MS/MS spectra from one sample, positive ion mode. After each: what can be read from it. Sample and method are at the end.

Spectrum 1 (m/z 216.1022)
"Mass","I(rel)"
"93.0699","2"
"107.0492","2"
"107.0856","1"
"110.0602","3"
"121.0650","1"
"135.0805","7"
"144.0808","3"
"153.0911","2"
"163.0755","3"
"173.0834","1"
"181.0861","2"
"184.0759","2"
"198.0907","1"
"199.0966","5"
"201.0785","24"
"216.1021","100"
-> Composition C13H14NO2+; not identified further. Confidence 0.99. Retention 3.6 min.
Peaks:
  93.0699: C7H9+ (C6H5NO2 lost)
  107.0492: C7H7O+ (C6H7NO lost)
  107.0856: C8H11+ (C5H3NO2 lost)
  110.0602: C6H8NO+ (C7H6O lost)
  121.0650: C8H9O+ (C5H5NO lost)
  135.0805: C9H11O+ (C4H3NO lost)
  144.0808: C10H10N+ (C3H4O2 lost)
  163.0755: C10H11O2+ (C3H3N lost)
  184.0759: C12H10NO+ (CH4O lost)
  198.0907: C13H12NO+ (H2O lost)
  201.0785: C12H11NO2+•
  216.1021: C13H14NO2+ precursor

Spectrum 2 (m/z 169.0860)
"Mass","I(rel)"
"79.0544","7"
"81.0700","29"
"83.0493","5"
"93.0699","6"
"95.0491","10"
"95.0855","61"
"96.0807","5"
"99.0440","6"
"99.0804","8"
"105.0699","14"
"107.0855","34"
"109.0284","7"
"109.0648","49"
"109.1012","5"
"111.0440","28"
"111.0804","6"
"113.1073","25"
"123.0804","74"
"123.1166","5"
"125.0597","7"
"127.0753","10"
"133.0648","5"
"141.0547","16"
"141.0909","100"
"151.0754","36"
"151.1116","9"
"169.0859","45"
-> Composition C9H13O3+; not identified further. Confidence 1.00. Retention 3.6 min.
Peaks:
  79.0544: C6H7+ (C3H6O3 lost)
  81.0700: C6H9+ (C3H4O3 lost)
  83.0493: C5H7O+ (C4H6O2 lost)
  93.0699: C7H9+ (C2H4O3 lost)
  95.0491: C6H7O+ (C3H6O2 lost)
  95.0855: C7H11+ (C2H2O3 lost)
  99.0440: C5H7O2+ (C4H6O lost)
  99.0804: C6H11O+ (C3H2O2 lost)
  105.0699: C8H9+ (CH2O2 + H2O lost)
  107.0855: C8H11+ (CH2O3 lost)
  109.0284: C6H5O2+ (C3H8O lost)
  109.0648: C7H9O+ (C2H4O2 lost)
  111.0440: C6H7O2+ (C3H6O lost)
  111.0804: C7H11O+ (C2H2O2 lost)
  123.0804: C8H11O+ (CH2O2 lost)
  125.0597: C7H9O2+ (C2H4O lost)
  127.0753: C7H11O2+ (C2H2O lost)
  133.0648: C9H9O+ (2 H2O lost)
  141.0547: C7H9O3+ (C2H4 lost)
  141.0909: C8H13O2+ (CO lost)
  151.0754: C9H11O2+ (H2O lost)
  169.0859: C9H13O3+ precursor

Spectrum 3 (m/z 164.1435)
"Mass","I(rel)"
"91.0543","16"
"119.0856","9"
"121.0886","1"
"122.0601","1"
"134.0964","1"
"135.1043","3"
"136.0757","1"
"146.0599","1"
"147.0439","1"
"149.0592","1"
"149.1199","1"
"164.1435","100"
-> Likely formula C11H17N ([M+H]+, ion C11H18N+). Likely class: Benzene and substituted derivatives. Confidence 0.95. Retention 3.6 min.
Peaks:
  91.0543: C7H7+ (C4H11N lost)
  119.0856: C9H11+ (C2H7N lost)
  134.0964: C9H12N+ (C2H6 lost)
  135.1043: C9H13N+•
  164.1435: C11H18N+ precursor
Candidates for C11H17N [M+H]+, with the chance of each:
  0.35 Etilamfetamine, CCNC(C)Cc1ccccc1
  0.07 Dimethylamphetamine, CC(Cc1ccccc1)N(C)C
  0.58 other

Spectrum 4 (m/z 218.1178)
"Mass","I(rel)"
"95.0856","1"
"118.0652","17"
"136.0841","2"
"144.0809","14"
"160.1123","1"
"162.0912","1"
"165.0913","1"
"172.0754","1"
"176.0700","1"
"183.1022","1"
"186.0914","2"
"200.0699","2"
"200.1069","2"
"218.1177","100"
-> Likely formula C13H15NO2 ([M+H]+, ion C13H16NO2+). Confidence 0.76. Retention 3.7 min.
Peaks:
  95.0856: C7H11+ (C6H5NO2 lost)
  118.0652: C8H8N+ (C5H8O2 lost)
  144.0809: C10H10N+ (C3H6O2 lost)
  160.1123: C11H14N+ (C2H2O2 lost)
  162.0912: C10H12NO+ (C3H4O lost)
  165.0913: C10H13O2+ (C3H3N lost)
  172.0754: C11H10NO+ (C2H6O lost)
  176.0700: C10H10NO2+ (C3H6 lost)
  186.0914: C12H12NO+ (CH4O lost)
  200.1069: C13H14NO+ (H2O lost)
  218.1177: C13H16NO2+ precursor

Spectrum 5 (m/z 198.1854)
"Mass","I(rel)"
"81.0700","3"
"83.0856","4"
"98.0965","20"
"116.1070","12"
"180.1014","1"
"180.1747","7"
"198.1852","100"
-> Likely formula C12H23NO ([M+H]+, ion C12H24NO+). Likely class: Organooxygen compounds. Confidence 0.99. Retention 3.7 min.
Peaks:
  81.0700: C6H9+ (C6H15NO lost)
  83.0856: C6H11+ (C6H13NO lost)
  98.0965: C6H12N+ (C6H12O lost)
  116.1070: C6H14NO+ (C6H10 lost)
  180.1747: C12H22N+ (H2O lost)
  198.1852: C12H24NO+ precursor
Candidates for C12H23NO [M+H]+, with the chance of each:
  0.45 2-(cyclohexylamino)cyclohexan-1-ol, OC1CCCCC1NC1CCCCC1
  0.55 other

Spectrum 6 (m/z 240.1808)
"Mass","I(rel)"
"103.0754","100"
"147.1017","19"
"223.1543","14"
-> Tetraglyme, COCCOCCOCCOCCOC; C10H22O5, [M+NH4]+. No standard was run. Likely class: Organooxygen compounds. Confidence 0.97. Retention 3.8 min.
Peaks:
  103.0754: C5H11O2+ (piece *CCOCCOC)
  147.1017: C7H15O3+ (piece *CCOCCOCCOC)
  223.1543: C10H23O5+ (NH3 lost)
Candidates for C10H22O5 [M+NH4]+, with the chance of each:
  0.97 Tetraglyme, COCCOCCOCCOCCOC
  0.03 other

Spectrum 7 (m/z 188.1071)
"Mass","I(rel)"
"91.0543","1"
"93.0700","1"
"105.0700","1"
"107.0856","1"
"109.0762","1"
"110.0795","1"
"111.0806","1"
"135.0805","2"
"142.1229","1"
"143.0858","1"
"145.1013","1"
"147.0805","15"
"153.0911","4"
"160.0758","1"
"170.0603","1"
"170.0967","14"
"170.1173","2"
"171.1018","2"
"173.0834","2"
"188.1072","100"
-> Ion formula probably C12H14NO+. Confidence 0.84. Retention 3.8 min.
Peaks:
  91.0543: C7H7+ (C5H7NO lost)
  93.0700: C7H9+ (C5H5NO lost)
  105.0700: C8H9+ (C4H5NO lost)
  107.0856: C8H11+ (C4H3NO lost)
  111.0806: C7H11O+ (C5H3N lost)
  135.0805: C9H11O+ (C3H3N lost)
  143.0858: C11H11+ (CH3NO lost)
  145.1013: C11H13+ (HNCO lost)
  147.0805: C10H11O+ (C2H3N lost)
  160.0758: C10H10NO+ (C2H4 lost)
  170.0967: C12H12N+ (H2O lost)
  173.0834: C11H11NO+•
  188.1072: C12H14NO+ precursor

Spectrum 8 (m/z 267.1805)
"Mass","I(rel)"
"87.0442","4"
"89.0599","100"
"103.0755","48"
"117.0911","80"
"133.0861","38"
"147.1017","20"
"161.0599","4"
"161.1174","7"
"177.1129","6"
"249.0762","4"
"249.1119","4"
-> Likely formula C12H26O6 ([M+H]+, ion C12H27O6+). Confidence 0.97. Retention 3.9 min.
Peaks:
  87.0442: C4H7O2+ (C8H20O4 lost)
  89.0599: C4H9O2+ (C8H18O4 lost)
  103.0755: C5H11O2+ (C7H16O4 lost)
  117.0911: C6H13O2+ (C6H14O4 lost)
  133.0861: C6H13O3+ (C6H14O3 lost)
  147.1017: C7H15O3+ (C5H12O3 lost)
  161.1174: C8H17O3+ (C4H10O3 lost)
  177.1129: C8H17O4+ (C4H10O2 lost)
Candidates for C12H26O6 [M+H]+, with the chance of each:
  0.35 3,6,9,12,15-Pentaoxaheptadecan-1-ol, CCOCCOCCOCCOCCOCCO
  0.65 other

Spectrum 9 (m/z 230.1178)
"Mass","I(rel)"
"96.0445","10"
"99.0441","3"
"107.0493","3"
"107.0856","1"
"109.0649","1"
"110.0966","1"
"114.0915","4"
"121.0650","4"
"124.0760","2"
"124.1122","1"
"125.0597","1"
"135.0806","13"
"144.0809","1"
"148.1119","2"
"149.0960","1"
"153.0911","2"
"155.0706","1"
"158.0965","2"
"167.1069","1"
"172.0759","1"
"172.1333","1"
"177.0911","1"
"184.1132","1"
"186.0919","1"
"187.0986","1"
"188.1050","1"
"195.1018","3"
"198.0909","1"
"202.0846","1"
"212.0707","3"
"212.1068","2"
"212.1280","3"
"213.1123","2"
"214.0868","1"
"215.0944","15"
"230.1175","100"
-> Composition C14H16NO2+; not identified further. Confidence 0.98. Retention 3.9 min.
Peaks:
  96.0445: C5H6NO+ (C9H10O lost)
  99.0441: C5H7O2+ (C9H9N lost)
  107.0493: C7H7O+ (C7H9NO lost)
  107.0856: C8H11+ (C6H5NO2 lost)
  109.0649: C7H9O+ (C7H7NO lost)
  110.0966: C7H12N+ (C7H4O2 lost)
  114.0915: C6H12NO+ (C8H4O lost)
  121.0650: C8H9O+ (C6H7NO lost)
  124.0760: C7H10NO+ (C7H6O lost)
  125.0597: C7H9O2+ (C7H7N lost)
  135.0806: C9H11O+ (C5H5NO lost)
  144.0809: C10H10N+ (C4H6O2 lost)
  148.1119: C10H14N+ (C4H2O2 lost)
  149.0960: C10H13O+ (C4H3NO lost)
  153.0911: C9H13O2+ (C5H3N lost)
  158.0965: C11H12N+ (C3H4O2 lost)
  172.0759: C11H10NO+ (C3H6O lost)
  177.0911: C11H13O2+ (C3H3N lost)
  184.1132: C13H14N+ (CH2O2 lost)
  186.0919: C12H12NO+ (C2H4O lost)
  198.0909: C13H12NO+ (CH4O lost)
  212.1068: C14H14NO+ (H2O lost)
  214.0868: C13H12NO2+ (CH4 lost)
  215.0944: C13H13NO2+•
  230.1175: C14H16NO2+ precursor

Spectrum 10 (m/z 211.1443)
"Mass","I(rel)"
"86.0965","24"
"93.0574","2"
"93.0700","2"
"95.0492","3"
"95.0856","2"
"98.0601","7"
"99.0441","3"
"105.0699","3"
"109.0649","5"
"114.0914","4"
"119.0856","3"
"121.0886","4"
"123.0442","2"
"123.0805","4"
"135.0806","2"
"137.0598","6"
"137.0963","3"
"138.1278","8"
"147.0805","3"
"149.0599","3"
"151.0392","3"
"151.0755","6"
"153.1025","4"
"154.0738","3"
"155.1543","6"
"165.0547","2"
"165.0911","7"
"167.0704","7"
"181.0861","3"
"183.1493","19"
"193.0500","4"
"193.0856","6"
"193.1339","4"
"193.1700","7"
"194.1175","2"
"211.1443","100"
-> Composition C11H19N2O2+; not identified further. Confidence 1.00. Retention 3.9 min.
Peaks:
  86.0965: C5H12N+ (C6H7NO2 lost)
  93.0700: C7H9+ (C4H10N2O2 lost)
  95.0492: C6H7O+ (C5H12N2O lost)
  95.0856: C7H11+ (C4H8N2O2 lost)
  98.0601: C5H8NO+ (C6H11NO lost)
  99.0441: C5H7O2+ (C6H12N2 lost)
  105.0699: C8H9+ (C3H10N2O2 lost)
  109.0649: C7H9O+ (C4H10N2O lost)
  114.0914: C6H12NO+ (C5H7NO lost)
  119.0856: C9H11+ (C2H8N2O2 lost)
  121.0886: C8H11N+•
  123.0442: C7H7O2+ (C4H12N2 lost)
  123.0805: C8H11O+ (C3H8N2O lost)
  135.0806: C9H11O+ (C2H8N2O lost)
  137.0598: C8H9O2+ (C3H10N2 lost)
  137.0963: C9H13O+ (C2H6N2O lost)
  138.1278: C9H16N+ (C2H3NO2 lost)
  147.0805: C10H11O+ (CH8N2O lost)
  151.0755: C9H11O2+ (C2H8N2 lost)
  153.1025: C8H13N2O+ (C3H6O lost)
  154.0738: C7H10N2O2+•
  155.1543: C9H19N2+ (C2O2 lost)
  165.0911: C10H13O2+ (CH6N2 lost)
  183.1493: C10H19N2O+ (CO lost)
  193.1339: C11H17N2O+ (H2O lost)
  194.1175: C11H16NO2+ (NH3 lost)
  211.1443: C11H19N2O2+ precursor

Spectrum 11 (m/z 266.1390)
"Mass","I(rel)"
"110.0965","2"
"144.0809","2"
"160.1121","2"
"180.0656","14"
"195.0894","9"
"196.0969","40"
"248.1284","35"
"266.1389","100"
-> Composition C14H20NO4+; not identified further. Confidence 0.99. Retention 3.9 min.
Peaks:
  110.0965: C7H12N+ (C7H8O4 lost)
  144.0809: C10H10N+ (C4H10O4 lost)
  160.1121: C11H14N+ (C3H6O4 lost)
  180.0656: C9H10NO3+ (C5H10O lost)
  195.0894: C10H13NO3+•
  196.0969: C10H14NO3+ (C4H6O lost)
  248.1284: C14H18NO3+ (H2O lost)
  266.1389: C14H20NO4+ precursor

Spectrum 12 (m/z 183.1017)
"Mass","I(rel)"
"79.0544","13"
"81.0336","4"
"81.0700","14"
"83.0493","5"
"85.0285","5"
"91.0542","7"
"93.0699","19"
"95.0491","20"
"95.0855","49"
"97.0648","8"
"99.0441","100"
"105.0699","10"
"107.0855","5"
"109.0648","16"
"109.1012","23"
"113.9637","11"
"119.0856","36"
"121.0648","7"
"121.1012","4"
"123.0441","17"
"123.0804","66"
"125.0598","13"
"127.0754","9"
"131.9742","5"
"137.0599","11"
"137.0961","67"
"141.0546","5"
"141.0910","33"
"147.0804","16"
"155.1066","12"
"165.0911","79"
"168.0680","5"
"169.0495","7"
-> Composition C10H15O3+; not identified further. Confidence 1.00. Retention 4.0 min.
Peaks:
  79.0544: C6H7+ (C4H8O3 lost)
  81.0336: C5H5O+ (C5H10O2 lost)
  81.0700: C6H9+ (C4H6O3 lost)
  83.0493: C5H7O+ (C5H8O2 lost)
  85.0285: C4H5O2+ (C6H10O lost)
  91.0542: C7H7+ (C3H8O3 lost)
  93.0699: C7H9+ (C3H6O3 lost)
  95.0491: C6H7O+ (C4H8O2 lost)
  95.0855: C7H11+ (C3H4O3 lost)
  97.0648: C6H9O+ (C4H6O2 lost)
  99.0441: C5H7O2+ (C5H8O lost)
  105.0699: C8H9+ (C2H6O3 lost)
  107.0855: C8H11+ (C2H4O3 lost)
  109.0648: C7H9O+ (C3H6O2 lost)
  109.1012: C8H13+ (C2H2O3 lost)
  119.0856: C9H11+ (CH2O2 + H2O lost)
  121.0648: C8H9O+ (C2H6O2 lost)
  121.1012: C9H13+ (CH2O3 lost)
  123.0441: C7H7O2+ (C3H8O lost)
  123.0804: C8H11O+ (C2H4O2 lost)
  125.0598: C7H9O2+ (C3H6O lost)
  127.0754: C7H11O2+ (C3H4O lost)
  137.0599: C8H9O2+ (C2H6O lost)
  137.0961: C9H13O+ (CH2O2 lost)
  141.0546: C7H9O3+ (C3H6 lost)
  141.0910: C8H13O2+ (C2H2O lost)
  147.0804: C10H11O+ (2 H2O lost)
  155.1066: C9H15O2+ (CO lost)
  165.0911: C10H13O2+ (H2O lost)

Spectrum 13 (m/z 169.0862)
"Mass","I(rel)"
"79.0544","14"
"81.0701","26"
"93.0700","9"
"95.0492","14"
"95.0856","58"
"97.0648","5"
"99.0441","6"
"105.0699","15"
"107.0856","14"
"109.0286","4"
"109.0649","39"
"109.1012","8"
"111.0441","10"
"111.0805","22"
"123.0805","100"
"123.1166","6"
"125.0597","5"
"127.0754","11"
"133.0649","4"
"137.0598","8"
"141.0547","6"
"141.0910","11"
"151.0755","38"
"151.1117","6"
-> Level 3: related to the [M+H-H2O]+ ion of 3,4-dihydroxyphenylglycol, OCC(O)c1ccc(O)c(O)c1, with +CH4 (+16.0313 Da). Ion formula C9H13O3+. Treat the relationship as a lead only. Retention 4.0 min.
Peaks:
  79.0544: C6H7+ (C3H6O3 lost)
  81.0701: C6H9+ (C3H4O3 lost)
  93.0700: C7H9+ (C2H4O3 lost)
  95.0492: C6H7O+ (C3H6O2 lost)
  95.0856: C7H11+ (C2H2O3 lost)
  97.0648: C6H9O+ (C3H4O2 lost)
  107.0856: C8H11+ (CH2O3 lost)
  109.0286: C6H5O2+ (C3H8O lost)
  109.0649: C7H9O+ (C2H4O2 lost)
  111.0441: C6H7O2+ (C3H6O lost)
  111.0805: C7H11O+ (C2H2O2 lost)
  123.0805: C8H11O+ (CH2O2 lost)
  125.0597: C7H9O2+ (C2H4O lost)
  127.0754: C7H11O2+ (C2H2O lost)
  141.0910: C8H13O2+ (CO lost)
  151.0755: C9H11O2+ (H2O lost)

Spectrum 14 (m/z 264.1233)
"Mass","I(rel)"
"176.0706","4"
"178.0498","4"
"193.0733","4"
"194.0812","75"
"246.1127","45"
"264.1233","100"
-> Likely formula C14H17NO4 ([M+H]+, ion C14H18NO4+). Confidence 0.90. Retention 4.0 min.
Peaks:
  176.0706: C10H10NO2+ (C4H8O2 lost)
  178.0498: C9H8NO3+ (C5H10O lost)
  194.0812: C10H12NO3+ (C4H6O lost)
  246.1127: C14H16NO3+ (H2O lost)
  264.1233: C14H18NO4+ precursor
Candidates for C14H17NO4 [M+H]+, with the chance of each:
  0.11 N-(7-acetyl-2,3-dihydro-1,4-benzodioxin-6-yl)butanamide, CCCC(=O)Nc1cc2c(cc1C(C)=O)OCCO2
  0.89 other

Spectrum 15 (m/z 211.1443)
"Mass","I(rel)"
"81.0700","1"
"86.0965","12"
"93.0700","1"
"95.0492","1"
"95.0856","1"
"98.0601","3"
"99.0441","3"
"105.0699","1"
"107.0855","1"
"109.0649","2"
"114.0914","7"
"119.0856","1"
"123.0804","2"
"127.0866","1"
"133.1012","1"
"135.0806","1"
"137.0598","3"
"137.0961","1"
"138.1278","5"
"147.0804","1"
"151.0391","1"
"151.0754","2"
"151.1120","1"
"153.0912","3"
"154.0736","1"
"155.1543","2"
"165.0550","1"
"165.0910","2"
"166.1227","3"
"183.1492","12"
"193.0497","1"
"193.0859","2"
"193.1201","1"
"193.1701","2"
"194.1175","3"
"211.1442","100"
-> Composition C11H19N2O2+; not identified further. Confidence 1.00. Retention 4.0 min.
Peaks:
  81.0700: C6H9+ (C5H10N2O2 lost)
  86.0965: C5H12N+ (C6H7NO2 lost)
  93.0700: C7H9+ (C4H10N2O2 lost)
  95.0492: C6H7O+ (C5H12N2O lost)
  95.0856: C7H11+ (C4H8N2O2 lost)
  98.0601: C5H8NO+ (C6H11NO lost)
  99.0441: C5H7O2+ (C6H12N2 lost)
  105.0699: C8H9+ (C3H10N2O2 lost)
  107.0855: C8H11+ (C3H8N2O2 lost)
  109.0649: C7H9O+ (C4H10N2O lost)
  114.0914: C6H12NO+ (C5H7NO lost)
  119.0856: C9H11+ (C2H8N2O2 lost)
  123.0804: C8H11O+ (C3H8N2O lost)
  127.0866: C6H11N2O+ (C5H8O lost)
  133.1012: C10H13+ (CH6N2O2 lost)
  135.0806: C9H11O+ (C2H8N2O lost)
  137.0598: C8H9O2+ (C3H10N2 lost)
  137.0961: C9H13O+ (C2H6N2O lost)
  138.1278: C9H16N+ (C2H3NO2 lost)
  147.0804: C10H11O+ (CH8N2O lost)
  151.0754: C9H11O2+ (C2H8N2 lost)
  151.1120: C10H15O+ (CH4N2O lost)
  153.0912: C9H13O2+ (C2H6N2 lost)
  155.1543: C9H19N2+ (C2O2 lost)
  165.0910: C10H13O2+ (CH6N2 lost)
  166.1227: C10H16NO+ (CH3NO lost)
  183.1492: C10H19N2O+ (CO lost)
  194.1175: C11H16NO2+ (NH3 lost)
  211.1442: C11H19N2O2+ precursor

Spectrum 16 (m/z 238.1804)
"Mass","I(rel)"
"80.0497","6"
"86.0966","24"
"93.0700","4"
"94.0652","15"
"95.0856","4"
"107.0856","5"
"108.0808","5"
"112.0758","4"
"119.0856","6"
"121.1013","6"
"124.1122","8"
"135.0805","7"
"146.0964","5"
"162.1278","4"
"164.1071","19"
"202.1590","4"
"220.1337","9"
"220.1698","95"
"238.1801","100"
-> Likely formula C14H23NO2 ([M+H]+, ion C14H24NO2+). Confidence 0.84. Retention 4.1 min.
Peaks:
  80.0497: C5H6N+ (C9H18O2 lost)
  86.0966: C5H12N+ (C9H12O2 lost)
  93.0700: C7H9+ (C7H15NO2 lost)
  94.0652: C6H8N+ (C8H16O2 lost)
  95.0856: C7H11+ (C7H13NO2 lost)
  107.0856: C8H11+ (C6H13NO2 lost)
  108.0808: C7H10N+ (C7H14O2 lost)
  112.0758: C6H10NO+ (C8H14O lost)
  119.0856: C9H11+ (C5H13NO2 lost)
  121.1013: C9H13+ (C5H11NO2 lost)
  124.1122: C8H14N+ (C6H10O2 lost)
  135.0805: C9H11O+ (C5H13NO lost)
  162.1278: C11H16N+ (C3H8O2 lost)
  164.1071: C10H14NO+ (C4H10O lost)
  202.1590: C14H20N+ (2 H2O lost)
  220.1698: C14H22NO+ (H2O lost)
  238.1801: C14H24NO2+ precursor

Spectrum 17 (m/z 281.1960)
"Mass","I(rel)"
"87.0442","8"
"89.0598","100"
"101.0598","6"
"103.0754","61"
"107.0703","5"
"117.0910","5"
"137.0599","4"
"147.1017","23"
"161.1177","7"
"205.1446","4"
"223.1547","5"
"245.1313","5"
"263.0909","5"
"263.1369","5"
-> Likely formula C13H28O6 ([M+H]+, ion C13H29O6+). Likely class: Organooxygen compounds. Confidence 0.97. Retention 4.1 min.
Peaks:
  87.0442: C4H7O2+ (C9H22O4 lost)
  89.0598: C4H9O2+ (C9H20O4 lost)
  101.0598: C5H9O2+ (C8H20O4 lost)
  103.0754: C5H11O2+ (C8H18O4 lost)
  107.0703: C4H11O3+ (C9H18O3 lost)
  117.0910: C6H13O2+ (C7H16O4 lost)
  137.0599: C8H9O2+ (C5H20O4 lost)
  147.1017: C7H15O3+ (C6H14O3 lost)
  161.1177: C8H17O3+ (C5H12O3 lost)
  223.1547: C10H23O5+ (C3H6O lost)

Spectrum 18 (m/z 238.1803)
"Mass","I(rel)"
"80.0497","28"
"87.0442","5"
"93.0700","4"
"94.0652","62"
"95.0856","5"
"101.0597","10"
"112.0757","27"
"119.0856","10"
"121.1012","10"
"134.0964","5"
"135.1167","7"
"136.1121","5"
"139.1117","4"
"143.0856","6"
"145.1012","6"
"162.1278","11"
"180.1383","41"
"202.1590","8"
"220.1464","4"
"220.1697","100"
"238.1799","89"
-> Composition C14H24NO2+; not identified further. Confidence 0.92. Retention 4.3 min.
Peaks:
  80.0497: C5H6N+ (C9H18O2 lost)
  87.0442: C4H7O2+ (C10H17N lost)
  93.0700: C7H9+ (C7H15NO2 lost)
  94.0652: C6H8N+ (C8H16O2 lost)
  95.0856: C7H11+ (C7H13NO2 lost)
  101.0597: C5H9O2+ (C9H15N lost)
  112.0757: C6H10NO+ (C8H14O lost)
  119.0856: C9H11+ (C5H13NO2 lost)
  121.1012: C9H13+ (C5H11NO2 lost)
  134.0964: C9H12N+ (C5H12O2 lost)
  135.1167: C10H15+ (C4H9NO2 lost)
  136.1121: C9H14N+ (C5H10O2 lost)
  139.1117: C9H15O+ (C5H9NO lost)
  143.0856: C11H11+ (C3H13NO2 lost)
  145.1012: C11H13+ (C3H11NO2 lost)
  162.1278: C11H16N+ (C3H8O2 lost)
  180.1383: C11H18NO+ (C3H6O lost)
  202.1590: C14H20N+ (2 H2O lost)
  220.1697: C14H22NO+ (H2O lost)
  238.1799: C14H24NO2+ precursor

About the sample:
Source given for the study: environmental samples
Mass spectrometer: Q Exactive
Material: aerosol filter extract
Title: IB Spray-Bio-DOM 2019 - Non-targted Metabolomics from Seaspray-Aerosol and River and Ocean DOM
